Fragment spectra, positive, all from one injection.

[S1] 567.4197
strong (>30%): 69.0708 [C5H9+] 81.0706 [C6H9+] 95.0861 [C7H11+] 105.0704 [C8H9+] 107.0860 [C8H11+] 109.1016 [C8H13+] 119.0858 [C9H11+] 121.1014 [C9H13+] 123.1169 [C9H15+] 133.1012 [C10H13+] 145.1010 [C11H13+] 147.1168 [C11H15+] 157.1012 [C12H13+] 159.1171 [C12H15+]
Call: The ion is C40H55O2+. Class: Prenol lipids. RT 13.7 min.

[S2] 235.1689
strong (>30%): 57.0709 [C4H9+ (loss of C11H14O2)] 67.0552 [C5H7+ (loss of C10H16O2)]
medium (5-30%): 55.0553 [C4H7+ (loss of C11H16O2)] 69.0708 [C5H9+ (loss of C10H14O2)] 79.0550 [C6H7+ (loss of C9H16O2)] 81.0707 [C6H9+ (loss of C9H14O2)] 88.0222 91.0549 [C7H7+ (loss of C8H16O2)] 93.0706 [C7H9+ (loss of C8H14O2)] 95.0498 [C6H7O+ (loss of C9H16O)] 95.0861 [C7H11+ (loss of C8H12O2)] 102.9693 105.0704 [C8H9+ (loss of C7H14O2)] 119.0858 [C9H11+ (loss of C6H12O2)]
Call: C15H23O2+; most likely C15H22O2 as [M+H]+. No structure assigned. RT 18.2 min.
Chance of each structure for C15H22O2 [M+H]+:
  0.20 3,5-Ditert-butyl-4-hydroxybenzaldehyde, CC(C)(C)c1cc(C=O)cc(C(C)(C)C)c1O
  0.80 none of these

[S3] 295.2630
strong (>30%): 55.0553 [C4H7+] 57.0709 [C4H9+] 67.0552 [C5H7+] 69.0708 [C5H9+] 81.0707 [C6H9+] 83.0863 [C6H11+] 95.0861 [C7H11+]
medium (5-30%): 71.0864 [C5H11+] 79.0551 [C6H7+] 91.0549 [C7H7+] 93.0705 [C7H9+] 97.1018 [C7H13+ (loss of C12H22O2)] 107.0860 [C8H11+ (loss of C11H24O2)] 109.1016 [C8H13+ (loss of C11H22O2)]
Call: The ion is C19H35O2+. Class: Fatty Acyls. RT 12.1 min.

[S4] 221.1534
strong (>30%): 55.0553 [C4H7+ (loss of C10H14O2)] 57.0709 [C4H9+ (loss of C10H12O2)] 67.0552 [C5H7+ (loss of C9H14O2)] 69.0708 [C5H9+ (loss of C9H12O2)] 79.0551 [C6H7+ (loss of C8H14O2)] 81.0707 [C6H9+ (loss of C8H12O2)] 91.0548 [C7H7+ (loss of C7H14O2)] 93.0705 [C7H9+ (loss of C7H12O2)] 95.0860 [C7H11+ (loss of C7H10O2)] 102.9693 105.0704 [C8H9+ (loss of C6H12O2)] 119.0858 [C9H11+ (loss of C5H10O2)] 121.0651 [C8H9O+ (loss of C6H12O)] 135.9562
Call: The ion is C14H21O2+. RT 18.5 min.

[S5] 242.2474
strong (>30%): 53.0033 55.0553 [C4H7+ (loss of C11H25NO)] 57.0709 [C4H9+ (loss of C11H23NO)] 67.0552 [C5H7+ (loss of C10H25NO)] 69.0708 [C5H9+ (loss of C10H23NO)] 79.0550 [C6H7+ (loss of C9H25NO)] 81.0707 [C6H9+ (loss of C9H23NO)] 88.0765 91.0548 93.0706 [C7H9+ (loss of C8H23NO)] 95.0861 [C7H11+ (loss of C8H21NO)] 107.0860 [C8H11+ (loss of C7H21NO)]
medium (5-30%): 71.0501 [C4H7O+ (loss of C11H25N)] 105.0704
Call: The ion is C15H32NO+. RT 18.1 min.

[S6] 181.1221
strong (>30%): 53.0396 [C4H5+ (loss of C7H12O2)] 55.0553 [C4H7+ (loss of C7H10O2)] 67.0552 [C5H7+ (loss of C6H10O2)] 79.0551 [C6H7+ (loss of C5H10O2)] 91.0549 [C7H7+ (loss of C4H10O2)] 93.0705 [C7H9+ (loss of C4H8O2)] 105.0704 [C8H9+ (loss of C3H8O2)] 107.0859 [C8H11+ (loss of C3H6O2)]
medium (5-30%): 53.0033 [C3HO+ (loss of C8H16O)] 59.0502 [C3H7O+ (loss of C8H10O)] 65.0396 [C5H5+ (loss of C6H12O2)] 69.0709 [C5H9+ (loss of C6H8O2)] 81.0707 [C6H9+ (loss of C5H8O2)] 95.0497 [C6H7O+ (loss of C5H10O)]
Call: C11H17O2+; most likely C11H16O2 as [M+H]+. No structure assigned. RT 18.2 min.
Chance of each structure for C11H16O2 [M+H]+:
  0.18 Dihydroactinidiolide, CC1(C)CCCC2(C)OC(=O)C=C12
  0.06 5-methyl-6-[(1E,3E)-penta-1,3-dienyl]oxan-2-one, CC=CC=CC1OC(=O)CCC1C
  0.05 C=C(C)C1CC(=O)C2(C)OC2(C)C1
  0.03 6,6,8-trimethyl-2-oxabicyclo[3.3.1]non-7-en-3-one, CC1=CC(C)(C)C2CC(=O)OC1C2
  0.68 none of these

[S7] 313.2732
strong (>30%): 55.0553 [C4H7+] 57.0709 [C4H9+] 67.0552 [C5H7+] 69.0708 [C5H9+] 81.0707 [C6H9+] 83.0862 [C6H11+] 95.0861 [C7H11+]
medium (5-30%): 71.0865 [C5H11+] 79.0550 [C6H7+] 91.0548 [C7H7+] 93.0704 [C7H9+] 97.1018 [C7H13+] 105.0704 [C8H9+] 109.1015 [C8H13+]
Call: The ion is C19H37O3+. Class: Fatty Acyls. RT 18.2 min.

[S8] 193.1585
strong (>30%): 55.0553 [C4H7+ (loss of C9H14O)] 67.0552 [C5H7+ (loss of C8H14O)] 69.0708 [C5H9+ (loss of C8H12O)] 79.0551 [C6H7+ (loss of C7H14O)] 81.0706 [C6H9+ (loss of C7H12O)] 91.0549 [C7H7+ (loss of C6H14O)] 95.0498 [C6H7O+ (loss of C7H14)] 105.0704 [C8H9+ (loss of C5H12O)] 109.0652 [C7H9O+ (loss of C6H12)]
medium (5-30%): 53.0396 [C4H5+ (loss of C9H16O)] 61.0294 65.0395 [C5H5+ (loss of C8H16O)] 93.0705 [C7H9+ (loss of C6H12O)] 95.0861 [C7H11+ (loss of C6H10O)]
Call: C13H21O+; most likely C13H20O as [M+H]+. No structure assigned. RT 18.2 min.
Chance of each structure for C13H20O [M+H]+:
  0.08 Ionone, CC(=O)C=CC1C(C)=CCCC1(C)C
  0.04 11-methyldodeca-3,5,7-trien-2-one, CC(=O)C=CC=CC=CCCC(C)C
  0.03 trideca-3,5,7-trien-2-one, CCCCCC=CC=CC=CC(C)=O
  0.85 none of these

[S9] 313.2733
strong (>30%): 55.0553 [C4H7+] 57.0709 [C4H9+] 67.0552 [C5H7+] 69.0708 [C5H9+] 81.0707 [C6H9+] 83.0863 [C6H11+] 93.0705 [C7H9+] 95.0861 [C7H11+] 109.1016 [C8H13+]
medium (5-30%): 71.0864 [C5H11+] 79.0551 [C6H7+] 91.0549 [C7H7+] 97.1018 [C7H13+] 105.0704 [C8H9+]
Call: The ion is C19H37O3+. Class: Fatty Acyls. RT 12.1 min.

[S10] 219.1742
strong (>30%): 55.0553 [C4H7+ (loss of C11H16O)] 55.9464 67.0552 [C5H7+ (loss of C10H16O)] 79.0550 [C6H7+ (loss of C9H16O)] 81.0707 [C6H9+ (loss of C9H14O)] 91.0549 [C7H7+ (loss of C8H16O)] 93.0706 [C7H9+ (loss of C8H14O)] 105.0704 [C8H9+ (loss of C7H14O)] 107.0860 [C8H11+ (loss of C7H12O)] 117.9460 119.0858 [C9H11+ (loss of C6H12O)] 133.1012 [C10H13+ (loss of C5H10O)] 135.9563
medium (5-30%): 69.0708 [C5H9+ (loss of C10H14O)]
Call: The ion is C15H23O+. May be an in-source fragment. RT 18.8 min.

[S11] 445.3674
strong (>30%): 55.0553 [C4H7+] 57.0709 [C4H9+] 69.0708 [C5H9+] 71.0864 [C5H11+] 73.0476 81.0707 [C6H9+] 83.0863 [C6H11+] 91.0582 95.0861 [C7H11+] 97.1017 [C7H13+] 107.0860 [C8H11+] 137.0597 [C8H9O2+] 139.0753 [C8H11O2+] 151.0750
Call: The ion is C29H49O3+. RT 13.3 min.
Chance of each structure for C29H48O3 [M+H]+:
  0.06 CC(=CC(=O)c1c(C)c(O)c(C)c(C)c1O)CCCC(C)CCCC(C)CCCC(C)C
  0.03 CC(=CCC1=C(C)C(=O)C2(C)OC2(C)C1=O)CCCC(C)CCCC(C)CCCC(C)C
  0.03 Cc1c(C)c2c(c(C=O)c1O)CCC(C)(CCCC(C)CCCC(C)CCCC(C)C)O2
  0.03 Cc1cc2c(c(C)c1O)C(=O)CC(C)(CCCC(C)CCCC(C)CCCCC(C)C)O2 (in silico)
  0.85 none of these

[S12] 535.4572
strong (>30%): 71.0864 [C5H11+] 89.0604
medium (5-30%): 57.0709 [C4H9+] 69.0707 [C5H9+] 73.0657 [C4H9O+] 85.1019 [C6H13+] 97.1018 [C7H13+] 133.0859 180.9894 199.0003
weak (<5%): 83.0862 [C6H11+]
Call: The ion is C30H63O7+. Class: Organooxygen compounds. RT 12.4 min.

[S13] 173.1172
strong (>30%): 71.0137 [C3H3O2+ (loss of C6H14O)]
medium (5-30%): 53.0033 [C3HO+ (loss of C6H16O2)] 55.0553 [C4H7+ (loss of C5H10O3)] 57.9358 65.0395 [C5H5+ (loss of C4H12O3)] 67.0552 [C5H7+ (loss of C4H10O3)] 89.0241 [C3H5O3+ (loss of C6H12)] 91.0549 [C7H7+ (loss of C2H10O3)] 106.0656 113.0602 [C6H9O2+ (loss of C3H8O)] 117.0576 130.0653 144.0807 158.0961
Call: C9H17O3+; most likely C9H16O3 as [M+H]+. No structure assigned. RT 18.6 min.

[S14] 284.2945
strong (>30%): 55.0553 [C4H7+] 57.0709 [C4H9+] 67.0552 [C5H7+] 69.0708 [C5H9+] 70.0741 81.0707 [C6H9+] 83.0863 [C6H11+]
medium (5-30%): 56.0587 58.0743 71.0864 [C5H11+] 79.0551 [C6H7+] 84.0897 93.0705 [C7H9+ (loss of C11H29NO)] 95.0860 [C7H11+ (loss of C11H27NO)]
Call: The ion is C18H38NO+. RT 18.1 min.

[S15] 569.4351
strong (>30%): 109.1016 [C8H13+]
medium (5-30%): 69.0709 [C5H9+] 81.0707 [C6H9+] 95.0862 [C7H11+] 105.0703 [C8H9+] 107.0860 [C8H11+] 110.1049 119.0857 [C9H11+] 121.1013 [C9H13+] 127.1119 [C8H15O+] 133.1012 [C10H13+] 145.1011 [C11H13+] 147.1167 [C11H15+] 157.1011 [C12H13+]
Call: The ion is C40H57O2+. Class: Prenol lipids. RT 13.4 min.

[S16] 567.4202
strong (>30%): 69.0708 [C5H9+] 81.0708 [C6H9+] 95.0861 [C7H11+] 107.0860 [C8H11+] 109.1016 [C8H13+] 119.0857 [C9H11+] 121.1014 [C9H13+] 123.1169 [C9H15+] 133.0648 [C9H9O+] 133.1012 [C10H13+] 145.1008 147.1166 157.1014 [C12H13+] 159.1169 [C12H15+]
Call: The ion is C40H55O2+. Class: Prenol lipids. RT 12.7 min.

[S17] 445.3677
strong (>30%): 55.0553 [C4H7+] 57.0709 [C4H9+] 69.0708 [C5H9+] 71.0864 [C5H11+] 73.0477 81.0707 [C6H9+] 83.0863 [C6H11+] 91.0584 95.0861 [C7H11+] 97.1018 [C7H13+] 109.1015 [C8H13+] 137.0597 [C8H9O2+] 139.0753 [C8H11O2+] 165.0909
Call: The ion is C29H49O3+. RT 12.7 min.
Chance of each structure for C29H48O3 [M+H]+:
  0.06 CC(=CC(=O)c1c(C)c(O)c(C)c(C)c1O)CCCC(C)CCCC(C)CCCC(C)C
  0.03 CC(=CCC1=C(C)C(=O)C2(C)OC2(C)C1=O)CCCC(C)CCCC(C)CCCC(C)C
  0.03 Cc1c(C)c2c(c(C=O)c1O)CCC(C)(CCCC(C)CCCC(C)CCCC(C)C)O2
  0.03 Cc1cc2c(c(C)c1O)C(=O)CC(C)(CCCC(C)CCCC(C)CCCCC(C)C)O2 (in silico)
  0.85 none of these

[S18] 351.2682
strong (>30%): 67.0552 [C5H7+] 69.0708 [C5H9+] 81.0707 [C6H9+] 91.0548 [C7H7+] 93.0705 [C7H9+] 95.0861 [C7H11+] 105.0703 [C8H9+] 107.0860 [C8H11+] 109.1014 [C8H13+] 119.0858 [C9H11+] 121.1015 [C9H13+] 131.0857 [C10H11+] 133.1012 [C10H13+] 145.1012 [C11H13+]
Call: The ion is C25H35O+. Class: Prenol lipids. RT 13.0 min.

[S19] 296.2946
strong (>30%): 55.0553 [C4H7+] 57.0709 [C4H9+] 67.0552 [C5H7+] 69.0708 [C5H9+] 81.0706 [C6H9+] 83.0863 [C6H11+] 95.0861 [C7H11+]
medium (5-30%): 71.0864 [C5H11+] 79.0550 [C6H7+] 91.0549 [C7H7+] 93.0706 [C7H9+] 97.0655 [C6H9O+ (loss of C13H29N)] 97.1018 [C7H13+ (loss of C12H25NO)] 107.0861 [C8H11+ (loss of C11H27NO)]
Call: The ion is C19H38NO+. RT 12.1 min.

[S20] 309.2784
strong (>30%): 55.0553 [C4H7+] 57.0709 [C4H9+] 67.0552 [C5H7+] 69.0708 [C5H9+] 71.0864 [C5H11+] 79.0551 [C6H7+] 81.0343 [C5H5O+] 81.0707 [C6H9+] 83.0863 [C6H11+] 91.0549 [C7H7+] 93.0705 [C7H9+] 95.0862 [C7H11+] 105.0703 [C8H9+] 107.0860 [C8H11+]
Call: The ion is C20H37O2+. RT 18.2 min.

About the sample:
Species: Desmonostoc muscorum
Instrument: Q Exactive Focus
Preparation in this study: SPE fractionation with n-hexane, ethyl acetate and methanol; analysed on a Q Exactive Focus.
Method: Q Exactive Focus
Strain: LEGE 12446
Material: cyanobacterial biomass extract
Project: Desmonostoc muscorum LEGE 12446
MassIVE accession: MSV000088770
